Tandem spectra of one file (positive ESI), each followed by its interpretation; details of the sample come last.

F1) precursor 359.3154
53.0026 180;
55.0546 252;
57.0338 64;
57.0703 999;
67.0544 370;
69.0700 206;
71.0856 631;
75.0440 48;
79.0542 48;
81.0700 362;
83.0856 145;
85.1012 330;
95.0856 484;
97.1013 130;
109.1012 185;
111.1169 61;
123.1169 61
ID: Fragment formulas: 95.0856 C7H11+, 85.1012 C6H13+, 81.0700 C6H9+, 71.0856 C5H11+, 67.0544 C5H7+, 57.0703 C4H9+. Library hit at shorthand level: MG 18:0 | C21H42O4 | [M+H]+. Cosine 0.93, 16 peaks. Observed at 0.1 min.

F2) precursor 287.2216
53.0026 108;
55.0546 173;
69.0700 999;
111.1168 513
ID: Peaks explained: 111.1168 C8H15+, 69.0700 C5H9+, 55.0546 C4H7+. Putatively 2,2,4-Trimethyl-1,3-pentadienol diisobutyrate (C16H30O4, [M+H]+): CC(C)C(=O)OCC(C)(C)C(OC(=O)C(C)C)C(C)C. Observed at 0.2 min.

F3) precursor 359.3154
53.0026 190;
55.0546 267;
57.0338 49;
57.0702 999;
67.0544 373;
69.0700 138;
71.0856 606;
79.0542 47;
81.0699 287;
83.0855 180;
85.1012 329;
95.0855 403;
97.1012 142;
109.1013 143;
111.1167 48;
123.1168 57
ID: Lipid MG 18:0 (C21H42O4, [M+H]+), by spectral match. Observed at 0.6 min.

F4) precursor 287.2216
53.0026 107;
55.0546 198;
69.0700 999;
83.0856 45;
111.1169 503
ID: Assigned ions: 111.1169 C8H15+, 69.0700 C5H9+. Level 2: 2,2,4-Trimethyl-1,3-pentadienol diisobutyrate | C16H30O4 | [M+H]+ | CC(C)C(OC(=O)C(C)C)C(C)(C)COC(=O)C(C)C. Compound class: Organic acids and derivatives > Carboxylic acids and derivatives. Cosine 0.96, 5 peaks. Observed at 0.8 min.

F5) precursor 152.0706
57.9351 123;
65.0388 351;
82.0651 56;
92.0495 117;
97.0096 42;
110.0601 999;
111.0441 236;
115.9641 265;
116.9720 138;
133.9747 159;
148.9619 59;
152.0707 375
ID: Tentative: 2-Acetamidophenol (C8H9NO2, [M+H]+), N(C(C)=O)c1ccccc1O, or a close isomer. The spectrum does not separate it from 3-Acetamidophenol (CC(=O)Nc1cccc(O)c1). (Benzene and substituted derivatives). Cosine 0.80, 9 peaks. Observed at 4.1 min.

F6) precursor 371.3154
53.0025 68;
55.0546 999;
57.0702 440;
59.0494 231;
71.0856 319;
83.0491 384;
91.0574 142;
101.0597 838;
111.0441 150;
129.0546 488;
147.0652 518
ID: Assigned ions: 129.0546 C6H9O3+, 101.0597 C5H9O2+, 55.0546 C4H7+. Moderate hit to Di(2-ethylhexyl) adipate, CCCCC(CC)COC(=O)CCCCC(=O)OCC(CC)CCCC; C22H42O4 as [M+H]+. The formula is firmer than the structure. Compound class: Lipids and lipid-like molecules / Fatty Acyls. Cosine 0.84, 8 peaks. Observed at 5.0 min.

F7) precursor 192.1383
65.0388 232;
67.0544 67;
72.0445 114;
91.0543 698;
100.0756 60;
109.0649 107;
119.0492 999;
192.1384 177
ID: Losses: C4H11N (diethylamine) to 119.0492. [M+H]+ of DEET (C12H17NO); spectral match. CCN(CC)C(=O)c1cccc(C)c1. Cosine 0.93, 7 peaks. Observed at 5.4 min.

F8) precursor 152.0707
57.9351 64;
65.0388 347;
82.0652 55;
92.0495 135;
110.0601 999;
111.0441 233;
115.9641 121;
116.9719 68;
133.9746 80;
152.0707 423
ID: Neutral losses: C2H2O (ketene) to 110.0601. Level 2: 2-Acetamidophenol | C8H9NO2 | [M+H]+ | CC(=O)Nc1ccccc1O Ambiguous: Acetaminophen (CC(=O)Nc1ccc(O)cc1) fits too. Belongs to Benzene and substituted derivatives. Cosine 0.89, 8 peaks. Observed at 5.6 min.

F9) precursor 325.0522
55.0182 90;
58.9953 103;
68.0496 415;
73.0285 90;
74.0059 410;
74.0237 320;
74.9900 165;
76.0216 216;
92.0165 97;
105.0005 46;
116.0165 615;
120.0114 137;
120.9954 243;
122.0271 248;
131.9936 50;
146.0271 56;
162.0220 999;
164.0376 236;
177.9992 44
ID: Assigned ions: 162.0220 C5H8NO3S+, 116.0165 C4H6NOS+, 68.0496 C4H6N+. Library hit: N,N'-Diacetyl-L-cystine; C10H16N2O6S2; [M+H]+; CC(=O)NC(CSSCC(NC(C)=O)C(=O)O)C(=O)O. Observed at 6.8 min.

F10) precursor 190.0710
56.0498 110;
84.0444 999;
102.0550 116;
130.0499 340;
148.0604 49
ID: The precursor loses C2H4O2 (acetic acid) to 130.0499. [M+H]+, C7H11NO5, CC(=O)NC(CCC(=O)O)C(=O)O, N-acetyl-dl-glutamic acid [level 2]. (Carboxylic acids and derivatives). Observed at 6.9 min.

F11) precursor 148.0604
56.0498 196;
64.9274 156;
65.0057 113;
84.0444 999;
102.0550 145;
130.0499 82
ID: Losses: CH2O2 (formic acid (or H2O + CO)) to 102.0550. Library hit: glutamic acid; C5H9NO4; [M+H]+; O=C(O)CCC(N)C(=O)O. (Carboxylic acids and derivatives). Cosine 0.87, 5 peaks. Observed at 7.0 min.

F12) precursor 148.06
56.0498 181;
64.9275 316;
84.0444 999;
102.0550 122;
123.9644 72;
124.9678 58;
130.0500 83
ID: Peaks explained: 130.0500 C5H8NO3+, 102.0550 C4H8NO2+, 84.0444 C4H6NO+, 56.0498 C3H6N+. Level 2: glutamic acid | C5H9NO4 | [M+H]+ | NC(CCC(=O)O)C(=O)O. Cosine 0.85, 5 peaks. Observed at 7.4 min.

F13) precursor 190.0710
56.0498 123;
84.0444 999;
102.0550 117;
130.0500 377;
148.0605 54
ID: Assigned ions: 130.0500 C5H8NO3+, 84.0444 C4H6NO+, 56.0498 C3H6N+. N-acetyl-dl-glutamic acid, C7H11NO5, [M+H]+, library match (level 2). SMILES CC(=O)NC(CCC(=O)O)C(=O)O. Observed at 7.5 min.

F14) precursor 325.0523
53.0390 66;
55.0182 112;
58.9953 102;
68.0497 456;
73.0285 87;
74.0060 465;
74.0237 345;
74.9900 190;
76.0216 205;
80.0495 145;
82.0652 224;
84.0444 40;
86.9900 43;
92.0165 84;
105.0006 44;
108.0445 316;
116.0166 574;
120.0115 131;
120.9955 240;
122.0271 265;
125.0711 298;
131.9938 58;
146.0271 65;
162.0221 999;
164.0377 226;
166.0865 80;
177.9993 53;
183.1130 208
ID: Assigned ions: 162.0221 C5H8NO3S+, 116.0166 C4H6NOS+, 74.0060 C2H4NS+. Formula C10H16N2O6S2, ion [M+H]+. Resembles N,N'-Diacetyl-L-cystine (CC(=O)NC(CSSCC(NC(C)=O)C(=O)O)C(=O)O) but not peak for peak; possibly an isomer. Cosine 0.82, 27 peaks. Observed at 7.8 min.

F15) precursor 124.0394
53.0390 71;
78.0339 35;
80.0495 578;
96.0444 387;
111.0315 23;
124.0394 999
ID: Fragment formulas: 96.0444 C5H6NO+, 80.0495 C5H6N+, 78.0339 C5H4N+, 53.0390 C4H5+. Level 2: nicotinic acid | C6H5NO2 | [M+H]+ | O=C(O)c1cccnc1 Could also be Isonicotinic acid (O=C(O)c1ccncc1). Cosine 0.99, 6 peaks. Observed at 8.9 min.

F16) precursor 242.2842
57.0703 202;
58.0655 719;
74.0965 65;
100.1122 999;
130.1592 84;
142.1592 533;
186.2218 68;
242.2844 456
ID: The precursor loses C4H8 (butene) to 186.2218. [M]+, C16H36N, CCCC[N+](CCCC)(CCCC)CCCC, Tetrabutylammonium [level 2]. Class: Organic nitrogen compounds > Organonitrogen compounds. Observed at 9.8 min.

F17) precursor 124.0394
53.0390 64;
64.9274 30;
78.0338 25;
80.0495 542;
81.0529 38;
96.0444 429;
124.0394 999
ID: Fragment formulas: 96.0444 C5H6NO+, 80.0495 C5H6N+. nicotinic acid, C6H5NO2, [M+H]+, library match (level 2). SMILES O=C(O)c1cccnc1 The spectrum does not separate it from Isonicotinic acid (O=C(O)c1ccncc1). Compound class: Organoheterocyclic compounds > Pyridines and derivatives. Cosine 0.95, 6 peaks. Observed at 12.3 min.

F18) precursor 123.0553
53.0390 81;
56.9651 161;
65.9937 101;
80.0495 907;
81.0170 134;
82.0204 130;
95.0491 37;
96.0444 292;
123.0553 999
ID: Assigned ions: 96.0444 C5H6NO+, 80.0495 C5H6N+. [M+H]+ of C6H6N2O. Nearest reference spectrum Nicotinamide, NC(=O)c1cccnc1; the fit is partial, so an isomer is as likely. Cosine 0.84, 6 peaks. Observed at 12.5 min.

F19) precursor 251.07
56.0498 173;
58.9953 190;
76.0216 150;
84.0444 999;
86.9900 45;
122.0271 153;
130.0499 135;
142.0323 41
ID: Main product ions: 122.0271 C3H8NO2S+, 84.0444 C4H6NO+, 58.9953 C2H3S+, 56.0498 C3H6N+. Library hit: gamma-Glutamylcysteine; C8H14N2O5S; [M+H]+; NC(CCC(O)=NC(CS)C(=O)O)C(=O)O. Compound class: Organic acids and derivatives > Carboxylic acids and derivatives. Observed at 14.5 min.

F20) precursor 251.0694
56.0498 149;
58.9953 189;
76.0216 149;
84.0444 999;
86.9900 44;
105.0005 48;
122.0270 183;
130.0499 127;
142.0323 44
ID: Peaks explained: 122.0270 C3H8NO2S+, 84.0444 C4H6NO+, 58.9953 C2H3S+, 56.0498 C3H6N+. C8H14N2O5S, seen as [M+H]+. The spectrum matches gamma-Glutamylcysteine, NC(CCC(O)=NC(CS)C(=O)O)C(=O)O (MSI level 2). Observed at 14.9 min.

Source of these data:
Instrument: Q Exactive
Study design: Reference metabolite standards were measured by pHILIC and HILIC LC-MS and MS/MS for metabolite identification. Standards were split into three mixtures to limit solubility, co-elution and isomer problems.
Material: metabolite standard mixture 3 (sugars, organic acids, phosphates, nucleotides)
Method: MS/MS fragmentation, positive mode
Run type: standard
Dataset: Glasgow Polyomics Metabolite Standards (mainly amino acid, sugar, nucleotide, and TCA cycle metabolism) measured with pHILIC and HILIC gradients
